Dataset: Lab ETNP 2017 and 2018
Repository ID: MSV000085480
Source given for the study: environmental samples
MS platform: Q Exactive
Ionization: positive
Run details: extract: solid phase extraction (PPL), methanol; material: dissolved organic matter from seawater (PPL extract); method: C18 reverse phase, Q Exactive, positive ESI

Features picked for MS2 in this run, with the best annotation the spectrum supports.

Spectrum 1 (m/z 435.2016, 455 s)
mz[297.149]=83 "C19H21O3+"
mz[311.165]=87 "C20H23O3+"
mz[315.161]=66
mz[325.144]=64 "C20H21O4+"
mz[339.160]=81 "C21H23O4+ loss of C2H8O4"
mz[343.155]=68 "C20H23O5+ loss of C3H8O3"
mz[357.171]=91 "C21H25O5+ loss of C2H6O3"
mz[385.166]=68 "C22H25O6+ loss of CH6O2"
mz[403.131]=83
mz[417.191]=100 "C23H29O7+ loss of H2O"
Assignment: Ion C23H31O8+, likely [M+H]+ of C23H30O8; structure open.

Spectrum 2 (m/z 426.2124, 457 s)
mz[271.134]=49
mz[299.128]=49 "C18H19O4+"
mz[313.144]=57 "C19H21O4+"
mz[317.139]=45 "C18H21O5+"
mz[331.155]=88 "C19H23O5+ loss of C2H9NO3"
mz[349.165]=43 "C19H25O6+ loss of C2H7NO2"
mz[359.149]=60 "C20H23O6+ loss of CH9NO2"
mz[377.160]=86 "C20H25O7+ loss of CH7NO"
mz[391.176]=100 "C21H27O7+ loss of H2O + NH3"
mz[409.189]=66
Assignment: Ion C21H32NO8+, likely [M+NH4]+ of C21H28O8; structure open.

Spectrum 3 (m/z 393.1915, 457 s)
mz[255.138]=62 "C17H19O2+"
mz[283.133]=43 "C18H19O3+"
mz[287.128]=41 "C17H19O4+"
mz[297.149]=57 "C19H21O3+ loss of C2H8O4"
mz[301.144]=41 "C18H21O4+ loss of C3H8O3"
mz[315.160]=80 "C19H23O4+ loss of C2H6O3"
mz[343.155]=51 "C20H23O5+ loss of CH6O2"
mz[361.128]=42
mz[375.181]=66 "C21H27O6+ loss of H2O"
mz[393.193]=100 "precursor"
Assignment: Composition C21H29O7+; not identified further.

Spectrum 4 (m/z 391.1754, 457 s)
mz[149.024]=100 "C8H5O3+"
mz[167.034]=11 "C8H7O4+"
mz[253.123]=11 "C17H17O2+"
mz[285.149]=11 "C18H21O3+"
mz[313.144]=12 "C19H21O4+ loss of C2H6O3"
mz[331.155]=11 "C19H23O5+ loss of C2H4O2"
mz[345.170]=11 "C20H25O5+ loss of CH2O2"
mz[359.150]=12 "C20H23O6+ loss of CH4O"
mz[373.163]=11
mz[391.175]=63 "precursor"
Assignment: Composition C21H27O7+; not identified further.

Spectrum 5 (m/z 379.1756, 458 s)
mz[241.123]=36 "C16H17O2+"
mz[259.134]=34 "C16H19O3+"
mz[273.149]=35 "C17H21O3+"
mz[283.134]=31 "C18H19O3+ loss of C2H8O4"
mz[301.144]=53 "C18H21O4+ loss of C2H6O3"
mz[315.160]=32 "C19H23O4+ loss of CH2O2 + H2O"
mz[319.155]=35 "C18H23O5+ loss of C2H4O2"
mz[347.150]=37 "C19H23O6+ loss of CH4O"
mz[361.165]=31 "C20H25O6+ loss of H2O"
mz[379.175]=100 "precursor"
Assignment: Composition C20H27O7+; not identified further.

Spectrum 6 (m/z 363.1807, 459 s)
mz[225.128]=38 "C16H17O+"
mz[243.138]=46 "C16H19O2+"
mz[257.118]=35 "C16H17O3+"
mz[257.154]=43 "C17H21O2+"
mz[285.149]=53 "C18H21O3+ loss of C2H6O3"
mz[303.160]=44 "C18H23O4+ loss of C2H4O2"
mz[317.175]=50 "C19H25O4+ loss of CH2O2"
mz[331.155]=37 "C19H23O5+ loss of CH4O"
mz[345.170]=55 "C20H25O5+ loss of H2O"
mz[363.181]=100 "precursor"
Assignment: Composition C20H27O6+; not identified further.

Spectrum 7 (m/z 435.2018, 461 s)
mz[297.149]=93 "C19H21O3+"
mz[311.165]=65 "C20H23O3+"
mz[315.159]=62 "C19H23O4+"
mz[325.145]=65 "C20H21O4+"
mz[329.176]=64 "C20H25O4+"
mz[339.160]=69 "C21H23O4+ loss of C2H8O4"
mz[357.171]=100 "C21H25O5+ loss of C2H6O3"
mz[385.167]=71
mz[403.182]=64
mz[417.193]=90
Assignment: Ion C23H31O8+, likely [M+H]+ of C23H30O8; structure open.

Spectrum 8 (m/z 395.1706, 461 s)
mz[215.107]=51 "C14H15O2+"
mz[229.123]=42 "C15H17O2+"
mz[243.139]=40 "C16H19O2+"
mz[257.118]=64 "C16H17O3+"
mz[271.134]=42 "C17H19O3+"
mz[299.165]=40 "C19H23O3+ loss of CH4O5"
mz[303.123]=40 "C17H19O5+ loss of C3H8O3"
mz[317.139]=57 "C18H21O5+ loss of C2H6O3"
mz[335.149]=43 "C18H23O6+ loss of C2H4O2"
mz[395.172]=100 "precursor"
Assignment: Ion C20H27O8+, likely [M+H]+ of C20H26O8; structure open.

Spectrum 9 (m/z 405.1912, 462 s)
mz[253.122]=21 "C17H17O2+"
mz[267.139]=19 "C18H19O2+"
mz[281.154]=23 "C19H21O2+"
mz[299.165]=20 "C19H23O3+"
mz[309.149]=20 "C20H21O3+ loss of C2H8O4"
mz[313.144]=20 "C19H21O4+ loss of C3H8O3"
mz[327.160]=29 "C20H23O4+ loss of C2H6O3"
mz[373.166]=19 "C21H25O6+ loss of CH4O"
mz[387.181]=29 "C22H27O6+ loss of H2O"
mz[405.192]=100 "precursor"
Assignment: Composition C22H29O7+; not identified further.

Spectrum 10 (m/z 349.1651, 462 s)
mz[229.123]=42 "C15H17O2+"
mz[243.138]=47 "C16H19O2+"
mz[271.133]=54 "C17H19O3+ loss of C2H6O3"
mz[285.149]=31 "C18H21O3+ loss of CH2O2 + H2O"
mz[289.144]=38 "C17H21O4+ loss of C2H4O2"
mz[303.160]=41 "C18H23O4+ loss of CH2O2"
mz[317.140]=30 "C18H21O5+ loss of CH4O"
mz[331.154]=45 "C19H23O5+ loss of H2O"
mz[331.192]=34
mz[349.165]=100 "precursor"
Assignment: Composition C19H25O6+; not identified further.

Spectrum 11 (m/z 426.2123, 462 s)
mz[271.134]=51
mz[299.128]=51 "C18H19O4+"
mz[313.144]=47 "C19H21O4+"
mz[317.139]=48 "C18H21O5+"
mz[331.154]=78 "C19H23O5+ loss of C2H9NO3"
mz[359.150]=63 "C20H23O6+ loss of CH9NO2"
mz[363.181]=48 "C20H27O6+ loss of CH5NO2"
mz[377.161]=100 "C20H25O7+ loss of CH7NO"
mz[391.175]=89 "C21H27O7+ loss of H2O + NH3"
mz[409.190]=52
Assignment: Ion C21H32NO8+, likely [M+NH4]+ of C21H28O8; structure open.

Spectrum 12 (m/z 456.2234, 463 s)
mz[283.134]=49
mz[301.144]=61
mz[329.139]=50 "C19H21O5+"
mz[343.155]=56 "C20H23O5+"
mz[347.150]=51 "C19H23O6+"
mz[361.165]=78 "C20H25O6+ loss of C2H9NO3"
mz[389.160]=85 "C21H25O7+ loss of CH9NO2"
mz[407.175]=81
mz[421.186]=100 "C22H29O8+ loss of H2O + NH3"
mz[439.202]=50
Assignment: Ion C22H34NO9+, likely [M+NH4]+ of C22H30O9; structure open.

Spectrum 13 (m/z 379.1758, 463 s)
mz[241.123]=36 "C16H17O2+"
mz[255.139]=32 "C17H19O2+"
mz[259.133]=26 "C16H19O3+"
mz[273.149]=33 "C17H21O3+"
mz[301.144]=48 "C18H21O4+ loss of C2H6O3"
mz[319.155]=28 "C18H23O5+ loss of C2H4O2"
mz[333.171]=26 "C19H25O5+ loss of CH2O2"
mz[347.150]=30 "C19H23O6+ loss of CH4O"
mz[361.165]=34 "C20H25O6+ loss of H2O"
mz[379.175]=100 "precursor"
Assignment: Composition C20H27O7+; not identified further.

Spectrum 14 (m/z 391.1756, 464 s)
mz[149.024]=100 "C8H5O3+"
mz[167.034]=10 "C8H7O4+"
mz[253.123]=10 "C17H17O2+"
mz[271.134]=10 "C17H19O3+"
mz[285.149]=10 "C18H21O3+"
mz[313.144]=15 "C19H21O4+ loss of C2H6O3"
mz[331.154]=11 "C19H23O5+ loss of C2H4O2"
mz[359.150]=11 "C20H23O6+ loss of CH4O"
mz[373.161]=13
mz[391.175]=62 "precursor"
Assignment: Composition C21H27O7+; not identified further.

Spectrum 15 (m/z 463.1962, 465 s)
mz[187.112]=8 "C13H15O+"
mz[255.139]=7 "C17H19O2+"
mz[297.149]=8 "C19H21O3+"
mz[307.171]=7 "C21H23O2+"
mz[353.138]=9 "C21H21O5+"
mz[357.170]=8 "C21H25O5+"
mz[385.163]=8
mz[431.170]=12 "C23H27O8+ loss of CH4O"
mz[445.182]=8
mz[463.197]=100 "precursor"
Assignment: Composition C24H31O9+; not identified further.
Possible structures for C24H30O9 [M+H]+ (probability): COC(=O)C1CC(OC(C)=O)C(=O)C2C1(C)CCC1C(=O)OC(C(O)c3ccco3)CC12C: 0.30; COC(=O)C1CC(OC(C)=O)C(=O)C2C1(C)CCC1C(=O)OC(c3ccoc3CO)CC12C: 0.18; COC(=O)C1CC(OC(C)=O)C(=O)C2C1(C)CCC1C(=O)OC(C3CC=CC(=O)O3)CC12C: 0.07; something else: 0.45

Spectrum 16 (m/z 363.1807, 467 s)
mz[225.128]=37 "C16H17O+"
mz[239.144]=36 "C17H19O+"
mz[243.138]=42 "C16H19O2+"
mz[257.154]=44 "C17H21O2+"
mz[285.149]=65 "C18H21O3+ loss of C2H6O3"
mz[299.165]=48 "C19H23O3+ loss of CH2O2 + H2O"
mz[303.160]=42 "C18H23O4+ loss of C2H4O2"
mz[317.176]=48 "C19H25O4+ loss of CH2O2"
mz[345.170]=78 "C20H25O5+ loss of H2O"
mz[363.181]=100 "precursor"
Assignment: Ion C20H27O6+, likely [M+H]+ of C20H26O6; structure open.

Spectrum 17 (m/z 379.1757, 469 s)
mz[241.123]=40 "C16H17O2+"
mz[255.139]=28 "C17H19O2+"
mz[259.133]=31 "C16H19O3+"
mz[273.149]=29 "C17H21O3+"
mz[301.144]=46 "C18H21O4+ loss of C2H6O3"
mz[319.155]=29 "C18H23O5+ loss of C2H4O2"
mz[329.139]=29 "C19H21O5+ loss of CH6O2"
mz[347.150]=27 "C19H23O6+ loss of CH4O"
mz[361.164]=32 "C20H25O6+ loss of H2O"
mz[379.175]=100 "precursor"
Assignment: Composition C20H27O7+; not identified further.

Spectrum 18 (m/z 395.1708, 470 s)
mz[215.107]=36 "C14H15O2+"
mz[229.122]=33 "C15H17O2+"
mz[243.102]=33 "C15H15O3+"
mz[257.117]=36 "C16H17O3+"
mz[271.133]=30 "C17H19O3+"
mz[275.128]=33 "C16H19O4+"
mz[303.123]=31 "C17H19O5+ loss of C3H8O3"
mz[317.139]=42 "C18H21O5+ loss of C2H6O3"
mz[363.145]=38 "C19H23O7+ loss of CH4O"
mz[395.172]=100 "precursor"
Assignment: Ion C20H27O8+, likely [M+H]+ of C20H26O8; structure open.

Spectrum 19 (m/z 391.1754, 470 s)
mz[149.024]=100 "C8H5O3+"
mz[167.034]=9 "C8H7O4+"
mz[253.123]=10 "C17H17O2+"
mz[271.133]=11 "C17H19O3+"
mz[285.149]=10 "C18H21O3+"
mz[313.144]=14 "C19H21O4+ loss of C2H6O3"
mz[331.154]=9 "C19H23O5+ loss of C2H4O2"
mz[359.149]=10 "C20H23O6+ loss of CH4O"
mz[373.162]=12
mz[391.174]=65 "precursor"
Assignment: Composition C21H27O7+; not identified further.

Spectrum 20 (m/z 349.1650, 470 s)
mz[229.123]=44 "C15H17O2+"
mz[243.139]=49 "C16H19O2+"
mz[271.134]=53 "C17H19O3+ loss of C2H6O3"
mz[285.149]=33 "C18H21O3+ loss of CH2O2 + H2O"
mz[289.144]=48 "C17H21O4+ loss of C2H4O2"
mz[303.160]=40 "C18H23O4+ loss of CH2O2"
mz[317.139]=38 "C18H21O5+ loss of CH4O"
mz[331.154]=39 "C19H23O5+ loss of H2O"
mz[331.191]=41
mz[349.165]=100 "precursor"
Assignment: Composition C19H25O6+; not identified further.

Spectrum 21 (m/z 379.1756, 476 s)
mz[241.123]=32 "C16H17O2+"
mz[255.139]=28 "C17H19O2+"
mz[259.133]=25 "C16H19O3+"
mz[273.149]=26 "C17H21O3+"
mz[283.134]=26 "C18H19O3+ loss of C2H8O4"
mz[287.129]=24 "C17H19O4+ loss of C3H8O3"
mz[301.144]=40 "C18H21O4+ loss of C2H6O3"
mz[319.155]=32 "C18H23O5+ loss of C2H4O2"
mz[361.165]=28 "C20H25O6+ loss of H2O"
mz[379.174]=100 "precursor"
Assignment: Ion C20H27O7+, likely [M+H]+ of C20H26O7; structure open.

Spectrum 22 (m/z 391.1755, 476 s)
mz[149.024]=100 "C8H5O3+"
mz[167.034]=9 "C8H7O4+"
mz[253.123]=11 "C17H17O2+"
mz[267.139]=9 "C18H19O2+"
mz[285.149]=9 "C18H21O3+"
mz[313.144]=12 "C19H21O4+ loss of C2H6O3"
mz[331.154]=11 "C19H23O5+ loss of C2H4O2"
mz[345.170]=9 "C20H25O5+ loss of CH2O2"
mz[373.162]=11
mz[391.175]=63 "precursor"
Assignment: Composition C21H27O7+; not identified further.

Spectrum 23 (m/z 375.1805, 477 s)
mz[209.133]=18 "C16H17+"
mz[255.139]=18 "C17H19O2+"
mz[269.153]=18
mz[283.134]=17 "C18H19O3+ loss of C3H8O3"
mz[297.149]=20 "C19H21O3+ loss of C2H6O3"
mz[315.160]=24 "C19H23O4+ loss of C2H4O2"
mz[329.175]=22 "C20H25O4+ loss of CH2O2"
mz[343.155]=18 "C20H23O5+ loss of CH4O"
mz[357.171]=33 "C21H25O5+ loss of H2O"
mz[375.180]=100 "precursor"
Assignment: Composition C21H27O6+; not identified further.

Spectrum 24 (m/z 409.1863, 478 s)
mz[229.123]=40 "C15H17O2+"
mz[253.124]=37
mz[271.134]=49 "C17H19O3+"
mz[285.149]=43 "C18H21O3+"
mz[299.128]=43 "C18H19O4+"
mz[313.144]=44 "C19H21O4+ loss of C2H8O4"
mz[331.155]=58 "C19H23O5+ loss of C2H6O3"
mz[377.161]=43 "C20H25O7+ loss of CH4O"
mz[391.176]=41 "C21H27O7+ loss of H2O"
mz[409.188]=100 "precursor"
Assignment: Ion C21H29O8+, likely [M+H]+ of C21H28O8; structure open.

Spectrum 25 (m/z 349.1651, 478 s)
mz[229.123]=43 "C15H17O2+"
mz[243.139]=50 "C16H19O2+"
mz[257.118]=32 "C16H17O3+ loss of C3H8O3"
mz[271.133]=52 "C17H19O3+ loss of C2H6O3"
mz[289.144]=38 "C17H21O4+ loss of C2H4O2"
mz[303.160]=38 "C18H23O4+ loss of CH2O2"
mz[317.140]=38 "C18H21O5+ loss of CH4O"
mz[331.155]=41 "C19H23O5+ loss of H2O"
mz[331.191]=34
mz[349.165]=100 "precursor"
Assignment: Composition C19H25O6+; not identified further.

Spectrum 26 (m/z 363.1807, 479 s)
mz[225.128]=30 "C16H17O+"
mz[243.139]=41 "C16H19O2+"
mz[257.154]=35 "C17H21O2+"
mz[285.149]=59 "C18H21O3+ loss of C2H6O3"
mz[299.165]=33 "C19H23O3+ loss of CH2O2 + H2O"
mz[303.160]=35 "C18H23O4+ loss of C2H4O2"
mz[317.176]=34 "C19H25O4+ loss of CH2O2"
mz[331.155]=32 "C19H23O5+ loss of CH4O"
mz[345.171]=50 "C20H25O5+ loss of H2O"
mz[363.180]=100 "precursor"
Assignment: Composition C20H27O6+; not identified further.

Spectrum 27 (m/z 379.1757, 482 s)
mz[199.112]=26 "C14H15O+"
mz[227.107]=25 "C15H15O2+"
mz[241.123]=28 "C16H17O2+"
mz[259.133]=28 "C16H19O3+"
mz[273.149]=27 "C17H21O3+"
mz[301.144]=34 "C18H21O4+ loss of C2H6O3"
mz[319.155]=30 "C18H23O5+ loss of C2H4O2"
mz[329.139]=25 "C19H21O5+ loss of CH6O2"
mz[347.149]=34 "C19H23O6+ loss of CH4O"
mz[379.174]=100 "precursor"
Assignment: Ion C20H27O7+, likely [M+H]+ of C20H26O7; structure open.

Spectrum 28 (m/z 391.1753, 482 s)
mz[149.024]=100 "C8H5O3+"
mz[167.034]=13 "C8H7O4+"
mz[253.124]=9 "C17H17O2+"
mz[271.134]=10 "C17H19O3+"
mz[285.149]=9 "C18H21O3+"
mz[313.144]=14 "C19H21O4+ loss of C2H6O3"
mz[359.149]=11 "C20H23O6+ loss of CH4O"
mz[373.163]=10
mz[373.205]=9
mz[391.174]=58 "precursor"
Assignment: Composition C21H27O7+; not identified further.

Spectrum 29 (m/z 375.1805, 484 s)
mz[241.123]=18 "C16H17O2+"
mz[255.138]=19 "C17H19O2+"
mz[269.154]=23 "C18H21O2+"
mz[283.133]=15 "C18H19O3+ loss of C3H8O3"
mz[297.149]=30 "C19H21O3+ loss of C2H6O3"
mz[315.160]=21 "C19H23O4+ loss of C2H4O2"
mz[329.176]=21 "C20H25O4+ loss of CH2O2"
mz[343.155]=18 "C20H23O5+ loss of CH4O"
mz[357.170]=24 "C21H25O5+ loss of H2O"
mz[375.180]=100 "precursor"
Assignment: Composition C21H27O6+; not identified further.

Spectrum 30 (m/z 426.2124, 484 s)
mz[101.060]=46 "C5H9O2+"
mz[271.134]=40
mz[299.128]=54 "C18H19O4+"
mz[313.144]=47 "C19H21O4+"
mz[331.155]=89 "C19H23O5+ loss of C2H9NO3"
mz[359.150]=66 "C20H23O6+ loss of CH9NO2"
mz[363.181]=44 "C20H27O6+ loss of CH5NO2"
mz[377.161]=100 "C20H25O7+ loss of CH7NO"
mz[391.174]=79
mz[409.187]=59 "C21H29O8+ loss of NH3"
Assignment: Ion C21H32NO8+, likely [M+NH4]+ of C21H28O8; structure open.

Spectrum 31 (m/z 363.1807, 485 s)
mz[171.117]=32 "C13H15+"
mz[243.138]=44 "C16H19O2+"
mz[257.154]=36 "C17H21O2+"
mz[285.149]=64 "C18H21O3+ loss of C2H6O3"
mz[299.165]=38 "C19H23O3+ loss of CH2O2 + H2O"
mz[303.160]=33 "C18H23O4+ loss of C2H4O2"
mz[317.175]=38 "C19H25O4+ loss of CH2O2"
mz[331.154]=37 "C19H23O5+ loss of CH4O"
mz[345.170]=62 "C20H25O5+ loss of H2O"
mz[363.181]=100 "precursor"
Assignment: Composition C20H27O6+; not identified further.

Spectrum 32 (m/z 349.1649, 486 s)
mz[183.117]=23 "C14H15+"
mz[229.123]=38 "C15H17O2+"
mz[243.139]=38 "C16H19O2+"
mz[271.133]=42 "C17H19O3+ loss of C2H6O3"
mz[289.144]=31 "C17H21O4+ loss of C2H4O2"
mz[303.159]=34 "C18H23O4+ loss of CH2O2"
mz[317.140]=30 "C18H21O5+ loss of CH4O"
mz[331.154]=27 "C19H23O5+ loss of H2O"
mz[331.191]=28
mz[349.164]=100 "precursor"
Assignment: Composition C19H25O6+; not identified further.

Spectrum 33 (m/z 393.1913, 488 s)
mz[255.139]=47 "C17H19O2+"
mz[269.154]=41 "C18H21O2+"
mz[297.149]=50 "C19H21O3+ loss of C2H8O4"
mz[301.144]=48 "C18H21O4+ loss of C3H8O3"
mz[315.160]=75 "C19H23O4+ loss of C2H6O3"
mz[333.171]=42 "C19H25O5+ loss of C2H4O2"
mz[343.155]=48 "C20H23O5+ loss of CH6O2"
mz[361.166]=54 "C20H25O6+ loss of CH4O"
mz[375.180]=52 "C21H27O6+ loss of H2O"
mz[393.191]=100 "precursor"
Assignment: Ion C21H29O7+, likely [M+H]+ of C21H28O7; structure open.

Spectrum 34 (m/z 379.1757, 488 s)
mz[241.123]=43 "C16H17O2+"
mz[259.134]=40 "C16H19O3+"
mz[273.149]=33 "C17H21O3+"
mz[287.129]=34 "C17H19O4+ loss of C3H8O3"
mz[301.144]=55 "C18H21O4+ loss of C2H6O3"
mz[319.155]=41 "C18H23O5+ loss of C2H4O2"
mz[333.170]=34 "C19H25O5+ loss of CH2O2"
mz[347.150]=43 "C19H23O6+ loss of CH4O"
mz[361.165]=37 "C20H25O6+ loss of H2O"
mz[379.175]=100 "precursor"
Assignment: Ion C20H27O7+, likely [M+H]+ of C20H26O7; structure open.

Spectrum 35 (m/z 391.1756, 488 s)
mz[149.024]=100 "C8H5O3+"
mz[167.034]=8 "C8H7O4+"
mz[271.134]=11 "C17H19O3+"
mz[285.150]=8 "C18H21O3+"
mz[313.144]=11 "C19H21O4+ loss of C2H6O3"
mz[331.155]=9 "C19H23O5+ loss of C2H4O2"
mz[359.150]=9 "C20H23O6+ loss of CH4O"
mz[373.161]=9
mz[373.207]=8
mz[391.174]=61 "precursor"
Assignment: Composition C21H27O7+; not identified further.

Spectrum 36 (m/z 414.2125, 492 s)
mz[245.118]=43
mz[259.134]=40
mz[287.129]=46 "C17H19O4+"
mz[301.144]=43 "C18H21O4+"
mz[305.138]=52 "C17H21O5+"
mz[319.155]=66 "C18H23O5+ loss of C2H9NO3"
mz[337.165]=42 "C18H25O6+ loss of C2H7NO2"
mz[347.150]=68 "C19H23O6+ loss of CH9NO2"
mz[365.161]=100 "C19H25O7+ loss of CH7NO"
mz[379.176]=64 "C20H27O7+ loss of H2O + NH3"
Assignment: Ion C20H32NO8+, likely [M+NH4]+ of C20H28O8; structure open.

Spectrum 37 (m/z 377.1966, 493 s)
mz[211.112]=65 "C15H15O+"
mz[257.118]=67 "C16H17O3+"
mz[257.155]=64 "C17H21O2+"
mz[271.169]=65 "C18H23O2+"
mz[299.128]=64 "C18H19O4+ loss of C3H10O2"
mz[299.165]=95 "C19H23O3+ loss of C2H6O3"
mz[317.139]=68 "C18H21O5+ loss of C3H8O"
mz[327.160]=64 "C20H23O4+ loss of CH6O2"
mz[359.186]=95 "C21H27O5+ loss of H2O"
mz[377.198]=100 "precursor"
Assignment: Ion C21H29O6+, likely [M+H]+ of C21H28O6; structure open.

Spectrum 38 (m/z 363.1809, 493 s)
mz[243.139]=40 "C16H19O2+"
mz[257.154]=41 "C17H21O2+"
mz[271.134]=38 "C17H19O3+ loss of C3H8O3"
mz[285.149]=54 "C18H21O3+ loss of C2H6O3"
mz[299.165]=31 "C19H23O3+ loss of CH2O2 + H2O"
mz[303.160]=41 "C18H23O4+ loss of C2H4O2"
mz[317.175]=42 "C19H25O4+ loss of CH2O2"
mz[331.155]=42 "C19H23O5+ loss of CH4O"
mz[345.170]=53 "C20H25O5+ loss of H2O"
mz[363.180]=100 "precursor"
Assignment: Composition C20H27O6+; not identified further.
